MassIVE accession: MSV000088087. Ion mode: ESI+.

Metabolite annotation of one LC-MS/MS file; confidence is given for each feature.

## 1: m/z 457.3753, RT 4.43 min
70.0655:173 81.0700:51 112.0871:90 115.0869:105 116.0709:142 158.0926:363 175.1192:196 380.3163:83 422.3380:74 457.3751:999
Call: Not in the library, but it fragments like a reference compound (CC(CCC(=O)NC(CCCN=C(N)N)C(=O)O)C1CCC2C3CCC4CC(O)CCC4(C)C3CCC12C) offset by -76.0313 = -C6H4. So [M+H]+ of C24H48N4O4. The link is tentative.
Fragment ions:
- 70.0655 C4H8N+
- 81.0700 C6H9+
- 112.0871 C5H10N3+
- 115.0869 C5H11N2O+
- 116.0709 C5H10NO2+
- 158.0926 C6H12N3O2+
- 175.1192 C6H15N4O2+
- 380.3163 C23H42NO3+ (loss of CH7N3O)
- 422.3380 C24H44N3O3+ (loss of H2O + NH3)
- 457.3751 C24H49N4O4+ precursor

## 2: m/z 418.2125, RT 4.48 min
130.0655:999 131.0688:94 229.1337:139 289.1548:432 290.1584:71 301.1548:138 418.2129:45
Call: C25H28N3O3+; most likely C25H27N3O3 as [M+H]+. No structure assigned. Estimated probability 0.89.
Fragment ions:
- 130.0655 C9H8N+
- 229.1337 C14H17N2O+ (loss of C11H11NO2)
- 289.1548 C16H21N2O3+ (loss of C9H7N)
- 301.1548 C17H21N2O3+ (loss of C8H7N)
- 418.2129 C25H28N3O3+ precursor

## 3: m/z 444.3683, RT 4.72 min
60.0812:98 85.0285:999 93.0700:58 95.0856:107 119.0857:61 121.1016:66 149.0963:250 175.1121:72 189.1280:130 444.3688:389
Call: Lipid: CAR 18:0;O (C25H49NO5, [M+H]+).
Fragment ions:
- 60.0812 C3H10N+
- 85.0285 C4H5O2+
- 93.0700 C7H9+
- 95.0856 C7H11+
- 119.0857 C9H11+
- 121.1016 C9H13+
- 149.0963 C10H13O+
- 175.1121 C12H15O+
- 189.1280 C13H17O+
- 444.3688 C25H50NO5+ precursor
